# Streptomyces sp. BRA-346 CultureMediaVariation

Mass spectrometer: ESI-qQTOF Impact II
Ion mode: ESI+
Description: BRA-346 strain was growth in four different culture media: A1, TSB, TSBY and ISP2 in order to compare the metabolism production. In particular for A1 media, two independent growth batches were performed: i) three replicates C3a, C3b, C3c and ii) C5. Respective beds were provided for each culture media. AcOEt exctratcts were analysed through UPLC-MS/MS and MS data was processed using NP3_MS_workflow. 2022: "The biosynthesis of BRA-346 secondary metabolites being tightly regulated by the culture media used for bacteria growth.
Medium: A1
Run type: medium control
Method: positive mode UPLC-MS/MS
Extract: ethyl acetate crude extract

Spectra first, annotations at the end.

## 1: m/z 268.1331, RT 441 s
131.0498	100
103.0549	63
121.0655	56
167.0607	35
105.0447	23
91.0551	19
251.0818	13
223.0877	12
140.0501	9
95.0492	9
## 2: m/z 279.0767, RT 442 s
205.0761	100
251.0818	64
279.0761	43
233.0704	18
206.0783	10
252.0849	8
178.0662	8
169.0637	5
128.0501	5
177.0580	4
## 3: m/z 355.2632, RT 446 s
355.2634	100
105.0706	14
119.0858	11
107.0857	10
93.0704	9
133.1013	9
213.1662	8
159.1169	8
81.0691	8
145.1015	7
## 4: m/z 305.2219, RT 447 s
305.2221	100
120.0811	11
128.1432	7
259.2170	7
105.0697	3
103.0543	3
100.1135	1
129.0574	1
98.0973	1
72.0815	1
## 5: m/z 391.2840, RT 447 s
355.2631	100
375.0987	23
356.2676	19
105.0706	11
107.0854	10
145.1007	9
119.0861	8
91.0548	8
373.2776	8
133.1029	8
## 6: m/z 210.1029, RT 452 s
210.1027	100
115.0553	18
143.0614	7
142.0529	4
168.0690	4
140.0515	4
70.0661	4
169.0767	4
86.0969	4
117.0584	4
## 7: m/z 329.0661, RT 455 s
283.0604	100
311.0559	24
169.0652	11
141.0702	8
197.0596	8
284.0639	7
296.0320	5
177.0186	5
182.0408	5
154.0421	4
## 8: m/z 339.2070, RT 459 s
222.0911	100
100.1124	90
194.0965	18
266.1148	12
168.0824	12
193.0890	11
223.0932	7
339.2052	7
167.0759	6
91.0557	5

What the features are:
1 (268.1331): Ion formula C17H18NO2+; adduct and structure open. Class: Cinnamic acids and derivatives.
Fragment ions: 91.0551 = C7H7+ loss of C10H11NO2; 95.0492 = C6H7O+ loss of C11H11NO; 103.0549 = C8H7+ loss of C9H11NO2; 121.0655 = C8H9O+ loss of C9H9NO; 131.0498 = C9H7O+ loss of C8H11NO; 140.0501 = C10H6N+ loss of C7H12O2
2 (279.0767): Likely formula C16H10N2O3 ([M+H]+, ion C16H11N2O3+). Estimated probability 0.96.
Candidates for C16H10N2O3 [M+H]+, with the chance of each: 1-(furan-3-yl)-9H-pyrido[3,4-b]indole-3-carboxylic acid, O=C(O)c1cc2c([nH]c3ccccc32)c(-c2ccoc2)n1, p=0.16; Dehydroxymethylflazine, O=C(O)c1cc2c([nH]c3ccccc32)c(-c2ccco2)n1, p=0.15; not listed, p=0.69
Fragment ions: 128.0501 = C9H6N+ loss of C7H5NO3; 178.0662 = C13H8N+ loss of C3H3NO3; 205.0761 = C14H9N2+ loss of C2H2O3; 233.0704 = C15H9N2O+ loss of CH2O2; 251.0818 = C15H11N2O2+ loss of CO; 279.0761 = precursor
3 (355.2632): Ion formula C24H35O2+; adduct and structure open. Class: Steroids and steroid derivatives. Estimated probability 1.00.
Candidates for C24H38O4 [M+H-2H2O]+, with the chance of each: 3alpha,12beta-Dihydroxy-5beta-chol-9(11)-en-24-oic Acid, CC(CCC(=O)O)C1CCC2C3CCC4CC(O)CCC4(C)C3=CC(O)C12C, p=0.10; CC(CCC(=O)O)C1CCC2C3C(O)CC4CCC=CC4(C)C3CC(O)C12C, p=0.05; not listed, p=0.85
Fragment ions: 93.0704 = C7H9+; 105.0706 = C8H9+; 107.0857 = C8H11+; 119.0858 = C9H11+; 133.1013 = C10H13+; 145.1015 = C11H13+; 159.1169 = C12H15+ loss of C12H20O2; 355.2634 = precursor
4 (305.2219): Likely formula C18H28N2O2 ([M+H]+, ion C18H29N2O2+). Class: Carboxylic acids and derivatives.
Fragment ions: 72.0815 = C4H10N+; 98.0973 = C6H12N+; 103.0543 = C8H7+; 105.0697 = C8H9+; 120.0811 = C8H10N+ loss of C10H19NO2; 128.1432 = C8H18N+ loss of C10H11NO2; 259.2170 = C17H27N2+ loss of CH2O2; 305.2221 = precursor
5 (391.2840): Ion formula C24H39O4+; adduct and structure open. Class: Steroids and steroid derivatives. Estimated probability 1.00.
Fragment ions: 91.0548 = C7H7+; 105.0706 = C8H9+; 107.0854 = C8H11+; 119.0861 = C9H11+; 145.1007 = C11H13+; 355.2631 = C24H35O2+ loss of 2 H2O
6 (210.1029): Likely formula C13H11N3 ([M+H]+, ion C13H12N3+).
Fragment ions: 115.0553 = C9H7+ loss of C4H5N3; 142.0529 = C9H6N2+•; 143.0614 = C9H7N2+ loss of C4H5N; 168.0690 = C11H8N2+•; 169.0767 = C11H9N2+ loss of C2H3N; 210.1027 = precursor
7 (329.0661): Likely formula C17H12O7 ([M+H]+, ion C17H13O7+).
Fragment ions: 141.0702 = C11H9+ loss of C6H4O7; 169.0652 = C12H9O+ loss of C5H4O6; 177.0186 = C9H5O4+ loss of C8H8O3; 197.0596 = C13H9O2+ loss of C4H4O5; 283.0604 = C16H11O5+ loss of CH2O2; 311.0559 = C17H11O6+ loss of H2O
8 (339.2070): Likely formula C21H26N2O2 ([M+H]+, ion C21H27N2O2+). Estimated probability 0.95.
Candidates for C21H26N2O2 [M+H]+, with the chance of each: 2-(diethylamino)ethyl 9-ethylcarbazole-3-carboxylate, CCN(CC)CCOC(=O)c1ccc2c(c1)c1ccccc1n2CC, p=0.21; not listed, p=0.79
Fragment ions: 100.1124 = C6H14N+; 168.0824 = C12H10N+ loss of C9H17NO2; 193.0890 = C14H11N+•; 194.0965 = C14H12N+ loss of C7H15NO2; 222.0911 = C15H12NO+ loss of C6H15NO; 339.2052 = precursor
